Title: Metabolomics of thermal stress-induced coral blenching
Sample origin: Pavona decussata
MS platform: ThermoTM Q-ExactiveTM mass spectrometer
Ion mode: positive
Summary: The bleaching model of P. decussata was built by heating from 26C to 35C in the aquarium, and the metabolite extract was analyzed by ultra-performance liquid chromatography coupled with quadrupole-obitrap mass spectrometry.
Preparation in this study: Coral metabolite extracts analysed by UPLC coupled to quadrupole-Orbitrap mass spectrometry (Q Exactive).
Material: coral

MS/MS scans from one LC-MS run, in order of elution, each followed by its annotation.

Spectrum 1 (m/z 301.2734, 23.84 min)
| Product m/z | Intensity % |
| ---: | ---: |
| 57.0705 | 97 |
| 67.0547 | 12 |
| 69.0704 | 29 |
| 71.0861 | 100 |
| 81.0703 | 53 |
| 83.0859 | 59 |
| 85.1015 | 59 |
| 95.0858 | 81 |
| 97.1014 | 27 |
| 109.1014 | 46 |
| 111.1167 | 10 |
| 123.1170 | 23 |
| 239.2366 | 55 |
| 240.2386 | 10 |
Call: C18H37O3+; most likely C18H36O3 as [M+H]+. No structure assigned.
Annotated peaks: 57.0705: C4H9+; 67.0547: C5H7+; 69.0704: C5H9+; 71.0861: C5H11+; 81.0703: C6H9+; 83.0859: C6H11+; 85.1015: C6H13+; 95.0858: C7H11+; 97.1014: C7H13+; 109.1014: C8H13+ loss of C10H24O3; 111.1167: C8H15+ loss of C10H22O3; 123.1170: C9H15+ loss of C9H22O3; 239.2366: C16H31O+ loss of C2H6O2
Candidates for C18H36O3 [M+H]+, with the chance of each: 0.50 2-Hydroxyethyl palmitate, CCCCCCCCCCCCCCCC(=O)OCCO; 0.04 2-hydroxypropyl pentadecanoate, CCCCCCCCCCCCCCC(=O)OCC(C)O; 0.46 something else

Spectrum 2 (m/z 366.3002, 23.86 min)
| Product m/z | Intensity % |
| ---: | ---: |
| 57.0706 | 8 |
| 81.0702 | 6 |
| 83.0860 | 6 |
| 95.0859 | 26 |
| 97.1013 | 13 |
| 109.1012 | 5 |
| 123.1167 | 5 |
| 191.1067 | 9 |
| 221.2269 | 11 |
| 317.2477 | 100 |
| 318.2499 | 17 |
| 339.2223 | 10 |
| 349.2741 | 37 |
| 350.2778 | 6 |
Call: Ion formula C22H40NO3+; adduct and structure open.
Annotated peaks: 57.0706: C4H9+; 81.0702: C6H9+; 83.0860: C6H11+; 95.0859: C7H11+; 97.1013: C7H13+; 109.1012: C8H13+; 123.1167: C9H15+; 191.1067: C12H15O2+ loss of C10H25NO; 221.2269: C16H29+ loss of C6H11NO3; 317.2477: C21H33O2+ loss of CH7NO; 349.2741: C22H37O3+ loss of NH3

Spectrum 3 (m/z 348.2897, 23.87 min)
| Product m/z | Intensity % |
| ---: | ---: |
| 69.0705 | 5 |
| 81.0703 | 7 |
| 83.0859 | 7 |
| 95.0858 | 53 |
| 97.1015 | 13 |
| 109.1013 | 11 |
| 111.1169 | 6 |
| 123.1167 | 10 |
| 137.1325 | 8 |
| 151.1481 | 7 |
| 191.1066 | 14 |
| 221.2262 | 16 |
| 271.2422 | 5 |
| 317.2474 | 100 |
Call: Ion formula C22H38NO2+; adduct and structure open.
Annotated peaks: 69.0705: C5H9+; 81.0703: C6H9+; 83.0859: C6H11+; 95.0858: C7H11+; 97.1015: C7H13+; 109.1013: C8H13+; 111.1169: C8H15+; 123.1167: C9H15+; 137.1325: C10H17+; 151.1481: C11H19+ loss of C11H19NO2; 191.1066: C12H15O2+ loss of C10H23N; 221.2262: C16H29+ loss of C6H9NO2; 271.2422: C20H31+ loss of C2H7NO2; 317.2474: C21H33O2+ loss of CH5N

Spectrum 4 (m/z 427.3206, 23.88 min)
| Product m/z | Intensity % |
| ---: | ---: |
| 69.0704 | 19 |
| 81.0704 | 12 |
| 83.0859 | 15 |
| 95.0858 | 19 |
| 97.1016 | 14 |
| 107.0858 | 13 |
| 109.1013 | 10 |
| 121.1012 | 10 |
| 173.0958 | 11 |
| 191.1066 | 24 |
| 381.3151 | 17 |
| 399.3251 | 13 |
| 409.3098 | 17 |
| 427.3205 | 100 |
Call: Ion formula C28H43O3+; adduct and structure open. Likely class: Steroids and steroid derivatives.
Annotated peaks: 69.0704: C5H9+; 81.0704: C6H9+; 83.0859: C6H11+; 95.0858: C7H11+; 97.1016: C7H13+; 107.0858: C8H11+; 109.1013: C8H13+; 121.1012: C9H13+; 173.0958: C12H13O+; 191.1066: C12H15O2+; 381.3151: C27H41O+ loss of CH2O2; 399.3251: C27H43O2+ loss of CO; 409.3098: C28H41O2+ loss of H2O; 427.3205: precursor

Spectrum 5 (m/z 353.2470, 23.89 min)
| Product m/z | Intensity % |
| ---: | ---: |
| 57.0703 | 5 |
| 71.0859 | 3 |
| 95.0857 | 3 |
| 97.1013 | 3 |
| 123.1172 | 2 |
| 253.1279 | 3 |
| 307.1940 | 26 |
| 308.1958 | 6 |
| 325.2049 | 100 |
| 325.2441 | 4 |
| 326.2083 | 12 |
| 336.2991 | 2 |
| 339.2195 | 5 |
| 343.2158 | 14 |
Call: No confident match or formula.
